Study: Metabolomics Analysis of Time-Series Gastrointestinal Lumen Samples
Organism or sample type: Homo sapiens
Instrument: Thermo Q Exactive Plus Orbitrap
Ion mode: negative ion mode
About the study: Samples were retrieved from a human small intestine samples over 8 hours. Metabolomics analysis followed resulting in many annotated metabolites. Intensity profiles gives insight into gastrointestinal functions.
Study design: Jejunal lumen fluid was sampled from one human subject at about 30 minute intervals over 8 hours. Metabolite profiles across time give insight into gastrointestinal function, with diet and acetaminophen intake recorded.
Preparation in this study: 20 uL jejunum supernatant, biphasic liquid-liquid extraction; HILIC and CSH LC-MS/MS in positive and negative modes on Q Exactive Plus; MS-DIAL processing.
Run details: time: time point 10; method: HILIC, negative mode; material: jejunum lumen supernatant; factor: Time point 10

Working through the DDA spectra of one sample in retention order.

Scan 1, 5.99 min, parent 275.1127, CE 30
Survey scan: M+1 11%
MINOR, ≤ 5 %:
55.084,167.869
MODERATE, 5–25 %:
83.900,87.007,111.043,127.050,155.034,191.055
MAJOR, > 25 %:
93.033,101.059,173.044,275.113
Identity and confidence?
Ion formula C12H19O7-; adduct and structure open.
Assigned peaks: 87.007 = C3H3O3-; 93.033 = C6H5O-; 111.043 = C6H7O2-; 155.034 = C7H7O4-; 173.044 = C7H9O5-; 191.055 = C7H11O6- loss of C5H8O; 275.113 = precursor

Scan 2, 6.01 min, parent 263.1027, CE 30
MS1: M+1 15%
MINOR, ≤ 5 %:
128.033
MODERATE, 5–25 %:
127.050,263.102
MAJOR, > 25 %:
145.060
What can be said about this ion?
C13H16N2O4, seen as [M-H]-. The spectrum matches Phenylacetylglutamine, NC(=O)CCC(NC(=O)Cc1ccccc1)C(=O)O (MSI level 2).
Assigned peaks: 127.050 = C5H7N2O2-; 128.033 = C5H6NO3- from *C(CCC(N)=O)C(=O)O; 145.060 = C5H9N2O3- from *NC(CCC(N)=O)C(=O)O; 263.102 = precursor

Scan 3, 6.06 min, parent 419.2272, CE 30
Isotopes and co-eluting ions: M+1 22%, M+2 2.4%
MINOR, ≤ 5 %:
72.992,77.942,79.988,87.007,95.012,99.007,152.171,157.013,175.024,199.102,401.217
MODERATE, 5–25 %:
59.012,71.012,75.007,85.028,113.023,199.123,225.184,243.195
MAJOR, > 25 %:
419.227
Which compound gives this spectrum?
C20H35O9-; most likely C20H36O9 as [M-H]-. No structure assigned.
Assigned peaks: 71.012 = C3H3O2-; 72.992 = C2HO3-; 75.007 = C2H3O3-; 85.028 = C4H5O2-; 87.007 = C3H3O3-; 95.012 = C5H3O2-; 99.007 = C4H3O3-; 113.023 = C5H5O3-; 157.013 = C6H5O5-; 175.024 = C6H7O6-; 225.184 = C14H25O2-; 243.195 = C14H27O3-; 419.227 = precursor

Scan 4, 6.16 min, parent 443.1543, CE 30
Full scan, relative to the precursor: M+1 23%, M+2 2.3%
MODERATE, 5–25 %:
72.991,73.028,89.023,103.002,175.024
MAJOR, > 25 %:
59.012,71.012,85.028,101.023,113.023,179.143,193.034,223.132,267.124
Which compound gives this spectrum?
C20H27O11-; most likely C20H28O11 as [M-H]-. No structure assigned.
Structure candidates for C20H28O11 [M-H]-, most likely first: CC12CCC(C(=O)OC3OC(C(=O)O)C(O)C(O)C3O)C(CCC(=O)O)C1CCC2=O 10%; CCCCCc1oc(CCC(=O)OC2OC(C(=O)O)C(O)C(O)C2O)c(C(=O)O)c1C (in silico) 3%; something else 87%
Assigned peaks: 71.012 = C3H3O2-; 72.991 = C2HO3-; 73.028 = C3H5O2-; 85.028 = C4H5O2-; 89.023 = C3H5O3-; 101.023 = C4H5O3-; 103.002 = C3H3O4-; 113.023 = C5H5O3-; 179.143 = C12H19O-; 193.034 = C6H9O7-; 223.132 = C13H19O3-

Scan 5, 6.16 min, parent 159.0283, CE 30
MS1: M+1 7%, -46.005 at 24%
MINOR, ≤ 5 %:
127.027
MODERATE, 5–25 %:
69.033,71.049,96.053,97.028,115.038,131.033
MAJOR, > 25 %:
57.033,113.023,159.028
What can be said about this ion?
Ion formula C6H7O5-; adduct and structure open.
Assigned peaks: 71.049 = C4H7O- loss of C2O4; 97.028 = C5H5O2- loss of CH2O3; 113.023 = C5H5O3- loss of CH2O2; 115.038 = C5H7O3- loss of CO2; 131.033 = C5H7O4- loss of CO; 159.028 = precursor

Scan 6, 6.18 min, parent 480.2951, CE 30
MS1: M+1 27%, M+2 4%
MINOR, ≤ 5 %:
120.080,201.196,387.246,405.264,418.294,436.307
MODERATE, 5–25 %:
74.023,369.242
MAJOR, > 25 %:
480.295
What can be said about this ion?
Ion formula C26H42NO7-; adduct and structure open. Class: Steroids and steroid derivatives.
Assigned peaks: 74.023 = C2H4NO2-; 120.080 = C8H10N-; 369.242 = C24H33O3-; 418.294 = C25H40NO4- loss of CH2O3; 480.295 = precursor

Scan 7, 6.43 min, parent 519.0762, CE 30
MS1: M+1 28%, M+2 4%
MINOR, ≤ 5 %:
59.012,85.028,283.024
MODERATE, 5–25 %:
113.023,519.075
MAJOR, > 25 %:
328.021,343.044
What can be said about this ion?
C23H19O14-; most likely C23H20O14 as [M-H]-. No structure assigned. Class: Flavonoids.
Assigned peaks: 85.028 = C4H5O2-; 113.023 = C5H5O3-; 343.044 = C17H11O8-; 519.075 = precursor

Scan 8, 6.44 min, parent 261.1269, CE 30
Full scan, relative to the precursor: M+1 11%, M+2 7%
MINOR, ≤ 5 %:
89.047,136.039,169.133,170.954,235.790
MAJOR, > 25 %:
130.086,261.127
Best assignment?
C11H21N2O3S-; most likely C11H22N2O3S as [M-H]-. No structure assigned.
Structure candidates for C11H22N2O3S [M-H]-, most likely first: methionylisoleucine, CCC(C)C(NC(=O)C(N)CCSC)C(=O)O 22%; Met-Leu, CSCCC(N)C(=O)NC(CC(C)C)C(=O)O 7%; something else 71%
Assigned peaks: 130.086 = C6H12NO2-; 136.039 = C7H6NO2-; 169.133 = C9H17N2O- loss of C2H4O2S; 261.127 = precursor

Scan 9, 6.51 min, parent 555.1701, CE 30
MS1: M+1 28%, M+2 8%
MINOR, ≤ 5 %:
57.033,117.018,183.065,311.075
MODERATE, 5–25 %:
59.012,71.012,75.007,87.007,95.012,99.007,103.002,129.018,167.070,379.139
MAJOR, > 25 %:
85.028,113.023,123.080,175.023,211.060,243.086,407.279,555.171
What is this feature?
C25H31O14-; most likely C25H32O14 as [M-H]-. No structure assigned.
Assigned peaks: 71.012 = C3H3O2-; 75.007 = C2H3O3-; 85.028 = C4H5O2-; 87.007 = C3H3O3-; 95.012 = C5H3O2-; 99.007 = C4H3O3-; 103.002 = C3H3O4-; 113.023 = C5H5O3-; 117.018 = C4H5O4-; 123.080 = C8H11O-; 129.018 = C5H5O4-; 167.070 = C9H11O3-; 175.023 = C6H7O6-; 211.060 = C10H11O5-; 243.086 = C11H15O6-; 311.075 = C14H15O8-; 555.171 = precursor

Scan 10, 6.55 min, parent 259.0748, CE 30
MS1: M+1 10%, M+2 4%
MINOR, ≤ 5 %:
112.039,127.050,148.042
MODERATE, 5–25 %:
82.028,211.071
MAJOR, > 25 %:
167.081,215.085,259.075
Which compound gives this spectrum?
Ion formula C10H15N2O4S-; adduct and structure open. Class: Carboxylic acids and derivatives.
Assigned peaks: 82.028 = C4H4NO-; 127.050 = C5H7N2O2-; 148.042 = C5H10NO2S-; 167.081 = C8H11N2O2- loss of C2H4O2S; 211.071 = C9H11N2O4- loss of CH4S; 215.085 = C9H15N2O2S- loss of CO2; 259.075 = precursor

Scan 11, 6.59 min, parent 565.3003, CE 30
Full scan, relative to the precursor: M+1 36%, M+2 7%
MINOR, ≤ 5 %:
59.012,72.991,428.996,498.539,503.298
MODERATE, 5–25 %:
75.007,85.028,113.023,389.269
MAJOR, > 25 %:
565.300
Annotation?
C30H45O10-; most likely C30H46O10 as [M-H]-. No structure assigned.
Assigned peaks: 72.991 = C2HO3-; 75.007 = C2H3O3-; 85.028 = C4H5O2-; 113.023 = C5H5O3-; 503.298 = C29H43O7- loss of CH2O3; 565.300 = precursor

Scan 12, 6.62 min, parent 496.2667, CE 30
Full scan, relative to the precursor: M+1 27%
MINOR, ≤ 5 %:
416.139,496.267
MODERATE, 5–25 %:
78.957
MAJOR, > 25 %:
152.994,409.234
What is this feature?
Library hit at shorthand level: LPS 16:0 | C22H44NO9P | [M-H]-.
Assigned peaks: 78.957 = O3P-; 152.994 = C3H6O5P-; 496.267 = precursor

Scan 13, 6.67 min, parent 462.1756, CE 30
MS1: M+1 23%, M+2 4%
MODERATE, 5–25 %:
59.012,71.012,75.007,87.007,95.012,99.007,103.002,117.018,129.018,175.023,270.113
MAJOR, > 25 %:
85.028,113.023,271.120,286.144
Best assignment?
C23H28NO9-; most likely C23H29NO9 as [M-H]-. No structure assigned.
Assigned peaks: 71.012 = C3H3O2-; 85.028 = C4H5O2-; 87.007 = C3H3O3-; 95.012 = C5H3O2-; 99.007 = C4H3O3-; 103.002 = C3H3O4-; 113.023 = C5H5O3-; 117.018 = C4H5O4-; 129.018 = C5H5O4-; 175.023 = C6H7O6-

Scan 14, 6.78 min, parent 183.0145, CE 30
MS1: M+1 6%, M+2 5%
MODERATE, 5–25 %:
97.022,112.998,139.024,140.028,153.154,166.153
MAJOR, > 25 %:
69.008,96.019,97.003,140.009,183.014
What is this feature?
C5H3N4O4-; most likely C5H4N4O4 as [M-H]-. No structure assigned.
Structure candidates for C5H4N4O4 [M-H]-, most likely first: 5-Hydroxyisourate, O=C1N=C(O)C2(O)NC(O)=NC2=N1 30%; 1,3,6,8-Tetraazaspiro[4.4]nonane-2,4,7,9-tetrone, O=C1NC(=O)C2(N1)NC(=O)NC2=O 16%; 1-hydroxy-7,9-dihydro-3H-purine-2,6,8-trione, O=c1[nH]c2[nH]c(=O)n(O)c(=O)c2[nH]1 9%; O=C1NC(=O)C23NC(=O)NC2(N1)O3 7%; 8,8-dihydroxy-3H-purine-2,6-dione, O=c1[nH]c(=O)c2c([nH]1)=NC(O)(O)N=2 6%; something else 32%
Assigned peaks: 69.008 = C2HN2O-; 96.019 = C3H2N3O- loss of C2HNO3; 97.003 = C3HN2O2- loss of C2H2N2O2; 112.998 = C3HN2O3- loss of C2H2N2O; 139.024 = C4H3N4O2- loss of CO2; 140.009 = C4H2N3O3- loss of HNCO; 183.014 = precursor

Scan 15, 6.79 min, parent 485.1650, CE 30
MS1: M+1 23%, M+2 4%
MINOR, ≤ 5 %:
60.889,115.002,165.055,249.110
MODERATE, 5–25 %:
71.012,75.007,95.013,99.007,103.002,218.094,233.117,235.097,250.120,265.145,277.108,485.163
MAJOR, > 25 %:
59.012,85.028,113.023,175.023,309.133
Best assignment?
Ion formula C22H29O12-; adduct and structure open.
Assigned peaks: 59.012 = C2H3O2-; 71.012 = C3H3O2-; 75.007 = C2H3O3-; 85.028 = C4H5O2-; 95.013 = C5H3O2-; 99.007 = C4H3O3-; 103.002 = C3H3O4-; 113.023 = C5H5O3-; 115.002 = C4H3O4-; 165.055 = C9H9O3-; 175.023 = C6H7O6-; 233.117 = C14H17O3-; 309.133 = C16H21O6-; 485.163 = precursor

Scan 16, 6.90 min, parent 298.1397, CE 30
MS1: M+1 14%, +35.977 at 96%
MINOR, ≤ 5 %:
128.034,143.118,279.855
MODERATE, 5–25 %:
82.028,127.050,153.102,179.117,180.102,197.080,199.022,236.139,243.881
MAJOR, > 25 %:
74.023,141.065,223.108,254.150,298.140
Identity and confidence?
C13H20N3O5-; most likely C13H21N3O5 as [M-H]-. No structure assigned.
Structure candidates for C13H21N3O5 [M-H]-, most likely first: CCC(C)C(NC(=O)C1CCC(=O)N1)C(=O)NCC(=O)O (in silico) 13%; something else 87%
Assigned peaks: 74.023 = C2H4NO2-; 82.028 = C4H4NO-; 127.050 = C5H7N2O2-; 141.065 = C6H9N2O2-; 153.102 = C8H13N2O-; 179.117 = C10H15N2O-; 180.102 = C10H14NO2-; 197.080 = C10H13O4-; 223.108 = C11H15N2O3- loss of C2H5NO2; 236.139 = C12H18N3O2- loss of CH2O3; 298.140 = precursor

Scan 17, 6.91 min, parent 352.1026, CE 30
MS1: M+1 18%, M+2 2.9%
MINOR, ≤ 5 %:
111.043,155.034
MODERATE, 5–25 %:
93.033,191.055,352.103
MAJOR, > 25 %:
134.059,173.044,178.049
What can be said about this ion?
Ion formula C16H18NO8-; adduct and structure open.
Assigned peaks: 93.033 = C6H5O-; 134.059 = C8H8NO-; 155.034 = C7H7O4-; 173.044 = C7H9O5-; 178.049 = C9H8NO3-; 191.055 = C7H11O6-; 352.103 = precursor

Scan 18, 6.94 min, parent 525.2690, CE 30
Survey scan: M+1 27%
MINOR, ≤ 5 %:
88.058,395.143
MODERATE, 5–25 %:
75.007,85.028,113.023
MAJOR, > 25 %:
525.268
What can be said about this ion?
Ion formula C27H41O10-; adduct and structure open.
Assigned peaks: 75.007 = C2H3O3-; 85.028 = C4H5O2-; 113.023 = C5H5O3-; 525.268 = precursor

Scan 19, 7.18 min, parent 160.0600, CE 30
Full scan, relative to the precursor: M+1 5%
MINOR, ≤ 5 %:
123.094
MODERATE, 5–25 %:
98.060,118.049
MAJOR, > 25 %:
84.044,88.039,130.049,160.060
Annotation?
C6H10NO4-; most likely C6H11NO4 as [M-H]-. No structure assigned.
Structure candidates for C6H11NO4 [M-H]-, most likely first: 2-acetamido-3-hydroxy-2-methylpropanoic acid, CC(=O)NC(C)(CO)C(=O)O 25%; 2-[acetyl(methyl)amino]-3-hydroxypropanoic acid, CC(=O)N(C)C(CO)C(=O)O 5%; something else 70%
Assigned peaks: 84.044 = C4H6NO- loss of C2H4O3; 88.039 = C3H6NO2- loss of C3H4O2; 98.060 = C5H8NO- loss of CH2O3; 118.049 = C4H8NO3- loss of C2H2O; 130.049 = C5H8NO3- loss of CH2O; 160.060 = precursor

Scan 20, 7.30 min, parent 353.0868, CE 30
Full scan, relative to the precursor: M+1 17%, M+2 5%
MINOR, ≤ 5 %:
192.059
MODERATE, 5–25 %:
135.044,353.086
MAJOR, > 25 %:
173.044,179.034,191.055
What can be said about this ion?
Ion formula C16H17O9-; adduct and structure open.
Assigned peaks: 135.044 = C8H7O2-; 173.044 = C7H9O5-; 179.034 = C9H7O4-; 191.055 = C7H11O6-; 353.086 = precursor
